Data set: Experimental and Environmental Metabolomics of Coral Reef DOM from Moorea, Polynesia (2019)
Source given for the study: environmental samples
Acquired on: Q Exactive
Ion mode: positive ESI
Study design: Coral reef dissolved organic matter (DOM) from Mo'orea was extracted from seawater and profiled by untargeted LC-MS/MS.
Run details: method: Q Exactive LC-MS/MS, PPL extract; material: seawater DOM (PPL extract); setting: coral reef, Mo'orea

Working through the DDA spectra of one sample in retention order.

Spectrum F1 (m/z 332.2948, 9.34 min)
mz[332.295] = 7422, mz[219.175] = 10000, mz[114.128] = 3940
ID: Ion formula C22H38NO+; adduct and structure open.
Peaks:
  m/z 332.295 precursor
  m/z 219.175 C15H23O+
  m/z 114.128 C7H16N+

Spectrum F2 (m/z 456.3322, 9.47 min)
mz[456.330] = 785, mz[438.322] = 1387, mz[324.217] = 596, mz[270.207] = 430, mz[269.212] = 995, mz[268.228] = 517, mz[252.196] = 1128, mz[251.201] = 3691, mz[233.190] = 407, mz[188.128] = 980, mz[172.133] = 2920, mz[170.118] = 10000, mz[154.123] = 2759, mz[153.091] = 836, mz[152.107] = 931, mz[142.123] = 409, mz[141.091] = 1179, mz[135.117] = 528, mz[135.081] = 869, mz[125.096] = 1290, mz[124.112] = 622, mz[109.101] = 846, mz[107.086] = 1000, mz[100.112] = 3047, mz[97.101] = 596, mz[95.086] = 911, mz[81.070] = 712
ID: Ion formula C25H46NO6+; adduct and structure open.
Peaks:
  m/z 456.330 precursor
  m/z 438.322 C25H44NO5+
  m/z 324.217 C18H30NO4+
  m/z 270.207 C15H28NO3+
  m/z 269.212 C16H29O3+
  m/z 268.228 C16H30NO2+
  m/z 252.196 C15H26NO2+
  m/z 251.201 C16H27O2+
  m/z 233.190 C16H25O+
  m/z 188.128 C9H18NO3+
  m/z 172.133 C9H18NO2+
  m/z 170.118 C9H16NO2+
  m/z 154.123 C9H16NO+
  m/z 153.091 C9H13O2+
  m/z 152.107 C9H14NO+
  m/z 142.123 C8H16NO+
  m/z 141.091 C8H13O2+
  m/z 135.117 C10H15+
  m/z 135.081 C9H11O+
  m/z 125.096 C8H13O+
  m/z 124.112 C8H14N+
  m/z 109.101 C8H13+
  m/z 107.086 C8H11+
  m/z 100.112 C6H14N+
  m/z 97.101 C7H13+
  m/z 95.086 C7H11+
  m/z 81.070 C6H9+

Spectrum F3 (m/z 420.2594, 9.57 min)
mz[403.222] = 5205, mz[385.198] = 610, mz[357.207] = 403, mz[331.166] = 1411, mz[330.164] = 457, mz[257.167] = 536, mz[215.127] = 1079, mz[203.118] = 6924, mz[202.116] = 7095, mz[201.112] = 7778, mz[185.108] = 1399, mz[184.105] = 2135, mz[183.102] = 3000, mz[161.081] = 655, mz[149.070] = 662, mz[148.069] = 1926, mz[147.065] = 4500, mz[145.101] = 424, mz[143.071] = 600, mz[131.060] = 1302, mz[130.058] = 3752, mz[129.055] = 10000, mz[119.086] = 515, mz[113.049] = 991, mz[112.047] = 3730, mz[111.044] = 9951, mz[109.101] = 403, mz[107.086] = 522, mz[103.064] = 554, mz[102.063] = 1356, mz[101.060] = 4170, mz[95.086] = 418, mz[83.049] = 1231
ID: Likely formula C20H34O8 ([M+NH4]+, ion C20H38NO8+). Likely class: Carboxylic acids and derivatives.
Peaks:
  m/z 215.127 C11H19O4+
  m/z 201.112 C10H17O4+
  m/z 183.102 C10H15O3+
  m/z 161.081 C7H13O4+
  m/z 147.065 C6H11O4+
  m/z 145.101 C11H13+
  m/z 143.071 C7H11O3+
  m/z 129.055 C6H9O3+
  m/z 119.086 C9H11+
  m/z 111.044 C6H7O2+
  m/z 109.101 C8H13+
  m/z 107.086 C8H11+
  m/z 101.060 C5H9O2+
  m/z 95.086 C7H11+
  m/z 83.049 C5H7O+

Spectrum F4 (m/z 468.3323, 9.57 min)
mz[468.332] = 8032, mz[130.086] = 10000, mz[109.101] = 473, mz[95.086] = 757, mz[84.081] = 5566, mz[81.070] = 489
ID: Tentative composition C26H46NO6+.
Peaks:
  m/z 468.332 precursor
  m/z 130.086 C6H12NO2+
  m/z 109.101 C8H13+
  m/z 95.086 C7H11+
  m/z 84.081 C5H10N+
  m/z 81.070 C6H9+

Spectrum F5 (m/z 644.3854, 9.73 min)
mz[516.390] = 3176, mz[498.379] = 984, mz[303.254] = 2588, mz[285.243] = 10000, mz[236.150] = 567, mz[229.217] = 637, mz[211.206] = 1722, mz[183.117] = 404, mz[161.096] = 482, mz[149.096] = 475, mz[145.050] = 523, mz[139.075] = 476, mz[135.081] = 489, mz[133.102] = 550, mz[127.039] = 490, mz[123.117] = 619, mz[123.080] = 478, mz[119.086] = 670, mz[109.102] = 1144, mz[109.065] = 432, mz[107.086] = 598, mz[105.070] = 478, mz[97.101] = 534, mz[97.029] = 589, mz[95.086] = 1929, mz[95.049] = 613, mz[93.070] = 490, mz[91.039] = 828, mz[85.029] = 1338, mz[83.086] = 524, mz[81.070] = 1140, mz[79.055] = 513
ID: Ion formula C29H58NO14+; adduct and structure open. Likely class: Glycerolipids.
Peaks:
  m/z 498.379 C28H52NO6+
  m/z 303.254 C17H35O4+
  m/z 285.243 C17H33O3+
  m/z 236.150 C10H22NO5+
  m/z 229.217 C14H29O2+
  m/z 211.206 C14H27O+
  m/z 183.117 C14H15+
  m/z 161.096 C11H13O+
  m/z 149.096 C10H13O+
  m/z 145.050 C6H9O4+
  m/z 139.075 C8H11O2+
  m/z 135.081 C9H11O+
  m/z 133.102 C10H13+
  m/z 127.039 C6H7O3+
  m/z 123.117 C9H15+
  m/z 123.080 C8H11O+
  m/z 119.086 C9H11+
  m/z 109.102 C8H13+
  m/z 109.065 C7H9O+
  m/z 107.086 C8H11+
  m/z 105.070 C8H9+
  m/z 97.101 C7H13+
  m/z 97.029 C5H5O2+
  m/z 95.086 C7H11+
  m/z 95.049 C6H7O+
  m/z 93.070 C7H9+
  m/z 91.039 C3H7O3+
  m/z 85.029 C4H5O2+
  m/z 83.086 C6H11+
  m/z 81.070 C6H9+
  m/z 79.055 C6H7+

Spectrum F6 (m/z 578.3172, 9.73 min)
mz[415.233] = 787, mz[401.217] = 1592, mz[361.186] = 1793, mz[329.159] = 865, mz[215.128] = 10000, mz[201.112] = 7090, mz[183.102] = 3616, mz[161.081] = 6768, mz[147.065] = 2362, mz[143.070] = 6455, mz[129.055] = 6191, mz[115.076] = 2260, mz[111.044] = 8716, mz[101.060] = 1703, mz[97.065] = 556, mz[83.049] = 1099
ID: Likely formula C27H44O12 ([M+NH4]+, ion C27H48NO12+). Likely class: Carboxylic acids and derivatives.
Peaks:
  m/z 415.233 C21H35O8+
  m/z 401.217 C20H33O8+
  m/z 361.186 C17H29O8+
  m/z 329.159 C16H25O7+
  m/z 215.128 C11H19O4+
  m/z 201.112 C10H17O4+
  m/z 183.102 C10H15O3+
  m/z 161.081 C7H13O4+
  m/z 147.065 C6H11O4+
  m/z 143.070 C7H11O3+
  m/z 129.055 C6H9O3+
  m/z 115.076 C6H11O2+
  m/z 111.044 C6H7O2+
  m/z 101.060 C5H9O2+
  m/z 97.065 C6H9O+
  m/z 83.049 C5H7O+
Possible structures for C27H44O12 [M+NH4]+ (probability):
  COC(=O)CCCCC(=O)OCCCCOC(=O)CCCCC(=O)OCCCCOC(=O)CCCCC(=O)O (in silico) 0.15
  other 0.85

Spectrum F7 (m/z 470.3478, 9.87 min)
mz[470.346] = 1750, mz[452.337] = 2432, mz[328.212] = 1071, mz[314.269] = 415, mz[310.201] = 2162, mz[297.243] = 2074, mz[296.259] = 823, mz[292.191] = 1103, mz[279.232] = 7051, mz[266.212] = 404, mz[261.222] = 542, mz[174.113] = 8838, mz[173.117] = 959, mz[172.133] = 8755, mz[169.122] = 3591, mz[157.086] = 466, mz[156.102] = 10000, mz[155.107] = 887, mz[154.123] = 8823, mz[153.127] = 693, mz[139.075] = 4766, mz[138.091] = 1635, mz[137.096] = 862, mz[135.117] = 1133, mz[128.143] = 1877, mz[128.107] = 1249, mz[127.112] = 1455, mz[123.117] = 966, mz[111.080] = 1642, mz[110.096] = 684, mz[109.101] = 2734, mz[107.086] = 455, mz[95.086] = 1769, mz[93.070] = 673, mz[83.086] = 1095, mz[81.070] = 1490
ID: Likely formula C26H47NO6 ([M+H]+, ion C26H48NO6+).
Peaks:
  m/z 470.346 precursor
  m/z 452.337 C26H46NO5+
  m/z 328.212 C17H30NO5+
  m/z 314.269 C18H36NO3+
  m/z 310.201 C17H28NO4+
  m/z 297.243 C18H33O3+
  m/z 296.259 C18H34NO2+
  m/z 279.232 C18H31O2+
  m/z 266.212 C16H28NO2+
  m/z 261.222 C18H29O+
  m/z 174.113 C8H16NO3+
  m/z 173.117 C9H17O3+
  m/z 172.133 C9H18NO2+
  m/z 169.122 C10H17O2+
  m/z 157.086 C8H13O3+
  m/z 156.102 C8H14NO2+
  m/z 155.107 C9H15O2+
  m/z 154.123 C9H16NO+
  m/z 153.127 C10H17O+
  m/z 139.075 C8H11O2+
  m/z 138.091 C8H12NO+
  m/z 137.096 C9H13O+
  m/z 135.117 C10H15+
  m/z 128.143 C8H18N+
  m/z 128.107 C7H14NO+
  m/z 127.112 C8H15O+
  m/z 123.117 C9H15+
  m/z 111.080 C7H11O+
  m/z 110.096 C7H12N+
  m/z 109.101 C8H13+
  m/z 107.086 C8H11+
  m/z 95.086 C7H11+
  m/z 93.070 C7H9+
  m/z 83.086 C6H11+
  m/z 81.070 C6H9+

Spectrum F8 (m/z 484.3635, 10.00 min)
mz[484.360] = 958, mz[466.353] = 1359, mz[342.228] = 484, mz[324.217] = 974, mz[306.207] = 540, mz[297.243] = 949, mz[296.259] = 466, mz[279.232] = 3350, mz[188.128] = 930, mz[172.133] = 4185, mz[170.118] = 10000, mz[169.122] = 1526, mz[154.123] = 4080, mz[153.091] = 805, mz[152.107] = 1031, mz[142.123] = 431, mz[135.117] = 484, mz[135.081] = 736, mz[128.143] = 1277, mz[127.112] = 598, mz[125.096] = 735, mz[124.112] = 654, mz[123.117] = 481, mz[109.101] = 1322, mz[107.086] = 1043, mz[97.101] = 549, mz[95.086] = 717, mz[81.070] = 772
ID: Likely formula C27H49NO6 ([M+H]+, ion C27H50NO6+).
Peaks:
  m/z 484.360 precursor
  m/z 466.353 C27H48NO5+
  m/z 342.228 C18H32NO5+
  m/z 324.217 C18H30NO4+
  m/z 297.243 C18H33O3+
  m/z 296.259 C18H34NO2+
  m/z 279.232 C18H31O2+
  m/z 188.128 C9H18NO3+
  m/z 172.133 C9H18NO2+
  m/z 170.118 C9H16NO2+
  m/z 169.122 C10H17O2+
  m/z 154.123 C9H16NO+
  m/z 153.091 C9H13O2+
  m/z 152.107 C9H14NO+
  m/z 142.123 C8H16NO+
  m/z 135.117 C10H15+
  m/z 135.081 C9H11O+
  m/z 128.143 C8H18N+
  m/z 127.112 C8H15O+
  m/z 125.096 C8H13O+
  m/z 124.112 C8H14N+
  m/z 123.117 C9H15+
  m/z 109.101 C8H13+
  m/z 107.086 C8H11+
  m/z 97.101 C7H13+
  m/z 95.086 C7H11+
  m/z 81.070 C6H9+

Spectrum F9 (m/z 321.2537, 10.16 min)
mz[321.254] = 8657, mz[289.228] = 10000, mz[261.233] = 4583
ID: Ion formula C19H33N2O2+; adduct and structure open.
Peaks:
  m/z 321.254 precursor
  m/z 289.228 C18H29N2O+
  m/z 261.233 C17H29N2+

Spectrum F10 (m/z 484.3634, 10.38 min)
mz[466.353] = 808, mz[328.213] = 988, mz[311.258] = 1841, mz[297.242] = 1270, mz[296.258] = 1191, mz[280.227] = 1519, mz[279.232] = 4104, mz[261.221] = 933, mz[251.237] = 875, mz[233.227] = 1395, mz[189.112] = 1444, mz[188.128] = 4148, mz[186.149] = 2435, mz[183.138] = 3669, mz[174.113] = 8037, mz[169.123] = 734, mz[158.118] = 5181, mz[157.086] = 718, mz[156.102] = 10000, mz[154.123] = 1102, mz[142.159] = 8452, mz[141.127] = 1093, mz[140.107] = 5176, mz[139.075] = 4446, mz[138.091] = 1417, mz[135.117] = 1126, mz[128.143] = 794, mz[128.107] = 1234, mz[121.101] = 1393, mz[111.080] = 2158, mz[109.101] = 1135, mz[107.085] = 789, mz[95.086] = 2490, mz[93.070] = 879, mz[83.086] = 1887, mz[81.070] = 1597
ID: Likely formula C27H49NO6 ([M+H]+, ion C27H50NO6+).
Peaks:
  m/z 466.353 C27H48NO5+
  m/z 328.213 C17H30NO5+
  m/z 311.258 C19H35O3+
  m/z 297.242 C18H33O3+
  m/z 296.258 C18H34NO2+
  m/z 280.227 C17H30NO2+
  m/z 279.232 C18H31O2+
  m/z 261.221 C18H29O+
  m/z 251.237 C17H31O+
  m/z 233.227 C17H29+
  m/z 189.112 C9H17O4+
  m/z 188.128 C9H18NO3+
  m/z 186.149 C10H20NO2+
  m/z 183.138 C11H19O2+
  m/z 174.113 C8H16NO3+
  m/z 169.123 C10H17O2+
  m/z 158.118 C8H16NO2+
  m/z 157.086 C8H13O3+
  m/z 156.102 C8H14NO2+
  m/z 154.123 C9H16NO+
  m/z 142.159 C9H20N+
  m/z 141.127 C9H17O+
  m/z 140.107 C8H14NO+
  m/z 139.075 C8H11O2+
  m/z 138.091 C8H12NO+
  m/z 135.117 C10H15+
  m/z 128.143 C8H18N+
  m/z 128.107 C7H14NO+
  m/z 121.101 C9H13+
  m/z 111.080 C7H11O+
  m/z 109.101 C8H13+
  m/z 107.085 C8H11+
  m/z 95.086 C7H11+
  m/z 93.070 C7H9+
  m/z 83.086 C6H11+
  m/z 81.070 C6H9+

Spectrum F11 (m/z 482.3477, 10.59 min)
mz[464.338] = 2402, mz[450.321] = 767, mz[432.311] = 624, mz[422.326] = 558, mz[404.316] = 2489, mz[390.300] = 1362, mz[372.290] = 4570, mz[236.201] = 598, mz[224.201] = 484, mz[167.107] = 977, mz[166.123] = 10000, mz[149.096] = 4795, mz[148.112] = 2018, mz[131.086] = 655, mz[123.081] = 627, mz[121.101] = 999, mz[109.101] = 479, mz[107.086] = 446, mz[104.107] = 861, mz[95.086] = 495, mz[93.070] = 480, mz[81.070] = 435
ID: Ion formula C27H48NO6+; adduct and structure open.
Peaks:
  m/z 464.338 C27H46NO5+
  m/z 450.321 C26H44NO5+
  m/z 432.311 C26H42NO4+
  m/z 422.326 C25H44NO4+
  m/z 404.316 C25H42NO3+
  m/z 390.300 C24H40NO3+
  m/z 372.290 C24H38NO2+
  m/z 236.201 C15H26NO+
  m/z 224.201 C14H26NO+
  m/z 167.107 C10H15O2+
  m/z 166.123 C10H16NO+
  m/z 149.096 C10H13O+
  m/z 148.112 C10H14N+
  m/z 131.086 C10H11+
  m/z 123.081 C8H11O+
  m/z 121.101 C9H13+
  m/z 109.101 C8H13+
  m/z 107.086 C8H11+
  m/z 104.107 C5H14NO+
  m/z 95.086 C7H11+
  m/z 93.070 C7H9+
  m/z 81.070 C6H9+

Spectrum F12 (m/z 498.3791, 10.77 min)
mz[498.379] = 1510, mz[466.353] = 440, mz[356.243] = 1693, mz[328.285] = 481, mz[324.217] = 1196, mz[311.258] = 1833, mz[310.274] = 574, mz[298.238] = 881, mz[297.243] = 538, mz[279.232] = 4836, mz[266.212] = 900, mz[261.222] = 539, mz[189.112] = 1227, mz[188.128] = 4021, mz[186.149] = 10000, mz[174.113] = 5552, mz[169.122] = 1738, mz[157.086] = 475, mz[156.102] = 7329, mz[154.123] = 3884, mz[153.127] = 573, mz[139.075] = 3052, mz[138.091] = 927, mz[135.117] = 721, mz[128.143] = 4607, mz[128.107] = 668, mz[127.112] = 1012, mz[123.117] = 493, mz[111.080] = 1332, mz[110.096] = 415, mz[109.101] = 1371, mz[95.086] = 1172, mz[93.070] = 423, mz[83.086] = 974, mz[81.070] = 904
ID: Ion formula C28H52NO6+; adduct and structure open. Likely class: Fatty Acyls.
Peaks:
  m/z 498.379 precursor
  m/z 466.353 C27H48NO5+
  m/z 356.243 C19H34NO5+
  m/z 328.285 C19H38NO3+
  m/z 324.217 C18H30NO4+
  m/z 311.258 C19H35O3+
  m/z 310.274 C19H36NO2+
  m/z 298.238 C17H32NO3+
  m/z 297.243 C18H33O3+
  m/z 279.232 C18H31O2+
  m/z 266.212 C16H28NO2+
  m/z 261.222 C18H29O+
  m/z 189.112 C9H17O4+
  m/z 188.128 C9H18NO3+
  m/z 186.149 C10H20NO2+
  m/z 174.113 C8H16NO3+
  m/z 169.122 C10H17O2+
  m/z 157.086 C8H13O3+
  m/z 156.102 C8H14NO2+
  m/z 154.123 C9H16NO+
  m/z 153.127 C10H17O+
  m/z 139.075 C8H11O2+
  m/z 138.091 C8H12NO+
  m/z 135.117 C10H15+
  m/z 128.143 C8H18N+
  m/z 128.107 C7H14NO+
  m/z 127.112 C8H15O+
  m/z 123.117 C9H15+
  m/z 111.080 C7H11O+
  m/z 110.096 C7H12N+
  m/z 109.101 C8H13+
  m/z 95.086 C7H11+
  m/z 93.070 C7H9+
  m/z 83.086 C6H11+
  m/z 81.070 C6H9+
